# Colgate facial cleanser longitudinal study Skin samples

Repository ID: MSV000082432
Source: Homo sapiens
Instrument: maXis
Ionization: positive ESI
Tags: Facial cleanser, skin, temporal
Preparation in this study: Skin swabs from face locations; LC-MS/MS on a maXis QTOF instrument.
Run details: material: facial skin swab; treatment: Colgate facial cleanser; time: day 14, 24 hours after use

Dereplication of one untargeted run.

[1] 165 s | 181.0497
**≤ 10 %** 101.059, 153.055 [C8H9O3+ loss of CO], 171.061
**> 70 %** 181.050 [C9H9O4+ precursor]
-> Ion C9H9O4+, likely [M+H]+ of C9H8O4; structure open.
Structure candidates for C9H8O4 [M+H]+, most likely first: COc1cc2c(cc1C=O)OCO2: 0.07; (4-acetyl-3-hydroxyphenyl) formate, CC(=O)c1ccc(OC=O)cc1O: 0.03; other: 0.90

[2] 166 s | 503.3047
**≤ 10 %** 181.049 [C9H9O4+], 239.151, 309.191 [C14H29O7+ loss of C8H18O5], 415.245, 459.276 [C20H43O11+ loss of C2H4O]
**10–30 %** 89.059 [C4H9O2+], 221.139 [C10H21O5+]
**30–70 %** 133.086 [C6H13O3+], 177.112 [C8H17O4+]
**> 70 %** 503.304 [C22H47O12+ precursor]
-> undecaethylene glycol, OCCOCCOCCOCCOCCOCCOCCOCCOCCOCCOCCO; C22H46O12, [M+H]+. No standard was run.
Structure candidates for C22H46O12 [M+H]+, most likely first: undecaethylene glycol, OCCOCCOCCOCCOCCOCCOCCOCCOCCOCCOCCO: 0.91; other: 0.09

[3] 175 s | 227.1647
**10–30 %** 99.046, 127.076 [C7H11O2+ loss of C6H12O], 169.121 [C10H17O2+ loss of C3H6O], 173.133 [C13H17+ loss of 3 H2O], 191.145, 210.157
**30–70 %** 109.100 [C8H13+ loss of C5H10O3], 127.112 [C8H15O+ loss of C5H8O2]
**> 70 %** 209.153 [C13H21O2+ loss of H2O], 227.166 [C13H23O3+ precursor]
-> The ion is C13H23O3+.

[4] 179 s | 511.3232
**10–30 %** 181.050 [C9H9O4+], 268.161
**> 70 %** 267.156 [C13H24NaO4+]
-> The ion is C26H48NaO8+.

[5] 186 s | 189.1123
**≤ 10 %** 98.101, 107.085 [C8H11+ loss of CH6O4], 116.001, 126.098, 143.106 [C8H15O2+ loss of CH2O2], 171.100 [C9H15O3+ loss of H2O], 172.105
**10–30 %** 97.100 [C7H13+ loss of C2H4O4], 125.097 [C8H13O+ loss of CH2O2 + H2O]
**> 70 %** 189.112 [C9H17O4+ precursor]
-> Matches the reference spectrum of Azelaic acid. Formula C9H16O4, ion [M+H]+, structure O=C(O)CCCCCCCC(=O)O. In shorthand, FA 9:1;O2.

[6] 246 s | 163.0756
**≤ 10 %** 91.055 [C7H7+ loss of C3H4O2], 95.050, 106.037, 128.097
**10–30 %** 105.032 [C7H5O+ loss of C3H6O]
**> 70 %** 163.077 [C10H11O2+ precursor]
-> The ion is C10H11O2+.
Structure candidates, most likely first: Allyl benzoate, C=CCOC(=O)c1ccccc1 as [M+H]+: 0.29; Benzoylacetone, CC(=O)CC(=O)c1ccccc1 as [M+H]+: 0.24; 3-hydroxypropyl benzoate, O=C(OCCCO)c1ccccc1 as [M+H-H2O]+: 0.04; cyclopropyl benzoate, O=C(OC1CC1)c1ccccc1 as [M+H]+: 0.03; other: 0.40

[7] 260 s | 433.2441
**≤ 10 %** 125.099, 246.138, 398.227
**10–30 %** 189.112 [C9H17O4+], 228.130, 397.220 [C21H33O7+ loss of 2 H2O]
**30–70 %** 227.127 [C12H19O4+], 245.139 [C12H21O5+ loss of C9H16O4], 416.235
**> 70 %** 415.231 [C21H35O8+ loss of H2O]
-> Tentative composition C21H37O9+.

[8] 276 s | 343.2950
**10–30 %** 241.235, 343.296 [C19H39N2O3+ precursor]
**> 70 %** 240.232 [C15H30NO+ loss of C4H9NO2]
-> The ion is C19H39N2O3+. Likely class: Carboxylic acids and derivatives.

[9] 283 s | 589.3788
**10–30 %** 97.101 [C7H13+], 111.117 [C8H15+], 179.074 [C7H15O3S+], 235.137 [C11H23O3S+], 278.188, 295.195 [C14H31O4S+]
**30–70 %** 193.090 [C8H17O3S+], 207.106 [C9H19O3S+], 221.122 [C10H21O3S+]
**> 70 %** 277.184 [C14H29O3S+]
-> The ion is C28H61O8S2+.

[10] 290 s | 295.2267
**10–30 %** 111.118 [C8H15+ loss of C10H16O3], 121.101 [C9H13+ loss of C9H18O3], 135.115, 139.105, 178.171, 259.209, 293.208, 295.223
**30–70 %** 277.218 [C18H29O2+ loss of H2O]
**> 70 %** 177.164 [C13H21+ loss of C5H10O3]
-> The ion is C18H31O3+.

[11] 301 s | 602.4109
**≤ 10 %** 133.086 [C6H13O3+], 175.100, 221.135, 397.221, 541.362, 585.385 [C28H57O12+ loss of NH3], 586.384
**10–30 %** 172.140
**30–70 %** 602.410 [C28H60NO12+ precursor]
**> 70 %** 171.138 [C10H19O2+]
-> Ion C28H60NO12+, likely [M+NH4]+ of C28H56O12; structure open.
Structure candidates for C28H56O12 [M+NH4]+, most likely first: CCCCC(CC)C(=O)OCCOCCOCCOCCOCCOCCOCCOCCOCCOCCO: 0.30; CCCCCCCC(=O)OCCOCCOCCOCCOCCOCCOCCOCCOCCOCCO: 0.28; other: 0.42

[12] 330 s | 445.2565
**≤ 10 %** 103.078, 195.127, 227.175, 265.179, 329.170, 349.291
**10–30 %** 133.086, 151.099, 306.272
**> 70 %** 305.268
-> Unassigned.

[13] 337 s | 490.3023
**≤ 10 %** 133.084, 177.112 [C8H17O4+], 350.298, 473.276
**10–30 %** 239.148, 349.294 [C19H41O5+ loss of C2H7NO4S], 394.321, 411.351
**> 70 %** 393.319 [C21H45O6+ loss of H3NO3S], 410.348
-> Ion C21H48NO9S+, likely [M+NH4]+ of C21H44O9S; structure open.
Structure candidates for C21H44O9S [M+NH4]+, most likely first: CCCCCCCCCCCOCCOCCOCCOCCOCCOS(=O)(=O)O (in silico): 0.17; other: 0.83

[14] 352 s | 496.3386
**≤ 10 %** 93.070 [C7H9+], 191.143 [C13H19O+], 199.138, 283.171, 477.345, 478.338, 480.315
**10–30 %** 104.106 [C5H14NO+]
**> 70 %** 184.074, 496.340 [C24H51NO7P+ precursor]
-> lysophosphatidylcholine; LPC 16:0; C24H50NO7P; [M+H]+.

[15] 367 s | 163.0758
**≤ 10 %** 91.055 [C7H7+ loss of C3H4O2], 106.036
**30–70 %** 105.033 [C7H5O+ loss of C3H6O]
**> 70 %** 163.075 [C10H11O2+ precursor]
-> The ion is C10H11O2+.
Structure candidates, most likely first: Allyl benzoate, C=CCOC(=O)c1ccccc1 as [M+H]+: 0.38; Benzoylacetone, CC(=O)CC(=O)c1ccccc1 as [M+H]+: 0.11; 3-hydroxypropyl benzoate, O=C(OCCCO)c1ccccc1 as [M+H-H2O]+: 0.06; other: 0.45

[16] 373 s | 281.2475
**10–30 %** 83.084 [C6H11+ loss of C12H22O2], 97.100 [C7H13+ loss of C11H20O2], 111.082, 125.137, 153.164 [C11H21+ loss of C7H12O2], 166.123, 180.144, 181.157
**30–70 %** 281.245 [C18H33O2+ precursor]
**> 70 %** 263.238 [C18H31O+ loss of H2O]
-> The ion is C18H33O2+.

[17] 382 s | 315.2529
**10–30 %** 135.116 [C10H15+ loss of C8H20O4], 149.060, 163.147 [C12H19+ loss of C6H16O4], 206.197, 224.206, 241.212, 315.255 [C18H35O4+ precursor]
**30–70 %** 205.195 [C15H25+ loss of C3H10O4], 297.244 [C18H33O3+ loss of H2O]
**> 70 %** 223.205 [C15H27O+ loss of C3H8O3]
-> Ion C18H35O4+, likely [M+H]+ of C18H34O4; structure open. Likely class: Glycerolipids.

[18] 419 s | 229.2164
**≤ 10 %** 85.100 [C6H13+ loss of C8H16O2], 89.058, 97.100 [C7H13+ loss of C7H16O2], 103.076 [C5H11O2+ loss of C9H18], 117.092 [C6H13O2+ loss of C8H16], 131.107 [C7H15O2+ loss of C7H14], 145.123 [C8H17O2+ loss of C6H12], 173.155 [C10H21O2+ loss of C4H8], 191.182
**> 70 %** 229.216 [C14H29O2+ precursor]
-> The ion is C14H29O2+. Likely class: Fatty Acyls. May be an in-source fragment.

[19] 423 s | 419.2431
**≤ 10 %** 91.051, 147.113, 177.052, 197.117, 249.155, 401.349
**10–30 %** 239.153, 340.289, 419.247 [C19H40NaO6S+ precursor]
**> 70 %** 339.288 [C19H40NaO3+ loss of SO3]
-> Ion C19H40NaO6S+, likely [M+Na]+ of C19H40O6S; structure open.
Structure candidates for C19H40O6S [M+Na]+, most likely first: 2-(2-pentadecoxyethoxy)ethyl hydrogen sulfate, CCCCCCCCCCCCCCCOCCOCCOS(=O)(=O)O: 0.19; 1,3-bis(2-ethylhexoxy)propan-2-yl hydrogen sulfate, CCCCC(CC)COCC(COCC(CC)CCCC)OS(=O)(=O)O: 0.07; [(2R)-3-hexadecoxy-2-hydroxypropyl] hydrogen sulfate, CCCCCCCCCCCCCCCCOCC(O)COS(=O)(=O)O: 0.06; 1,3-bis(6-methylheptoxy)propan-2-yl hydrogen sulfate, CC(C)CCCCCOCC(COCCCCCC(C)C)OS(=O)(=O)O: 0.05; other: 0.63

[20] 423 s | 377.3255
**≤ 10 %** 195.175 [C13H23O+ loss of C8H22O4], 223.131, 255.105, 333.305
**10–30 %** 89.061, 117.089, 127.151, 177.114
**30–70 %** 195.123 [C8H19O5+ loss of C13H26]
**> 70 %** 377.324 [C21H45O5+ precursor]
-> Ion C21H45O5+, likely [M+H]+ of C21H44O5; structure open. Likely class: Organooxygen compounds.
Structure candidates for C21H44O5 [M+H]+, most likely first: 2-[2-[2-(2-tridecoxyethoxy)ethoxy]ethoxy]ethanol, CCCCCCCCCCCCCOCCOCCOCCOCCO: 0.38; 1-[2-[2-[2-(2-pentoxyethoxy)ethoxy]ethoxy]ethoxy]octane, CCCCCCCCOCCOCCOCCOCCOCCCCC: 0.08; 1-[2-[2-[2-(2-hexoxyethoxy)ethoxy]ethoxy]ethoxy]heptane, CCCCCCCOCCOCCOCCOCCOCCCCCC: 0.05; 2-[2-[2-(2-tridecan-7-yloxyethoxy)ethoxy]ethoxy]ethanol, CCCCCCC(CCCCCC)OCCOCCOCCOCCO: 0.05; 2-[2-[2-(2-tridecan-6-yloxyethoxy)ethoxy]ethoxy]ethanol, CCCCCCCC(CCCCC)OCCOCCOCCOCCO: 0.05; other: 0.39

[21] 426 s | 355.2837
**≤ 10 %** 95.085 [C7H11+], 123.118, 161.135, 246.232, 264.240, 337.270, 353.272
**30–70 %** 245.227 [C18H29+ loss of C3H10O4], 263.239 [C18H31O+ loss of C3H8O3]
**> 70 %** 355.283 [C21H39O4+ precursor]
-> The ion is C21H39O4+.

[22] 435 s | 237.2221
**≤ 10 %** 91.052, 95.084 [C7H11+ loss of C9H18O], 109.101 [C8H13+ loss of C8H16O], 137.124, 149.135, 163.147 [C12H19+ loss of C4H10O], 191.179 [C14H23+ loss of C2H6O], 220.221
**10–30 %** 219.209 [C16H27+ loss of H2O]
**> 70 %** 237.220 [C16H29O+ precursor]
-> The ion is C16H29O+.

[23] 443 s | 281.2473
**10–30 %** 95.087, 111.119, 161.130, 179.144 [C12H19O+ loss of C6H14O], 197.157, 264.245
**30–70 %** 97.102 [C7H13+ loss of C11H20O2], 207.173 [C14H23O+ loss of C4H10O]
**> 70 %** 245.226 [C18H29+ loss of 2 H2O], 263.236 [C18H31O+ loss of H2O]
-> The ion is C18H33O2+.

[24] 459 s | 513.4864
**≤ 10 %** 95.087 [C7H11+], 109.101 [C8H13+]
**10–30 %** 240.243, 258.251, 275.265, 453.339, 510.346, 511.354
**> 70 %** 239.238 [C16H31O+], 257.249 [C16H33O2+]
-> The ion is C32H65O4+.

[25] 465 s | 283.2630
**10–30 %** 125.097 [C8H13O+ loss of C10H22O], 139.112 [C9H15O+ loss of C9H20O], 167.143 [C11H19O+ loss of C7H16O], 181.157 [C12H21O+ loss of C6H14O], 185.153 [C11H21O2+ loss of C7H14], 227.201 [C14H27O2+ loss of C4H8], 266.258
**30–70 %** 247.240 [C18H31+ loss of 2 H2O], 283.262 [C18H35O2+ precursor]
**> 70 %** 265.254 [C18H33O+ loss of H2O]
-> The ion is C18H35O2+.

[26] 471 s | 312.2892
**10–30 %** 95.085 [C7H11+], 109.104, 111.118 [C8H15+], 251.231, 253.235, 253.259, 254.260
**30–70 %** 270.278 [C17H36NO+ loss of C2H2O], 289.277
**> 70 %** 271.262 [C17H35O2+ loss of C2H3N]
-> The ion is C19H38NO2+.

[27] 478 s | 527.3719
**10–30 %** 175.147 [C13H19+], 187.148 [C14H19+], 269.225 [C20H29+], 329.247 [C22H33O2+ loss of C11H18O3], 407.327, 468.357
**30–70 %** 151.112 [C10H15O+], 201.165 [C15H21+], 449.336
**> 70 %** 467.352 [C31H47O3+ loss of C2H4O2]
-> The ion is C33H51O5+.
Structure candidates for C33H50O5 [M+H]+, most likely first: COC(=O)C12CCC3(C)C(=CCC4C5(C)CCC(=O)C(C)(C)C5CCC43C)C1CC(C)(C)C(OC(C)=O)C2: 0.06; COC(=O)C12CCC(C)=C(C=CC34OC3(C)CCC3C(C)(C)C(OC(C)=O)CCC34C)C1CC(C)(C)CC2: 0.05; other: 0.89
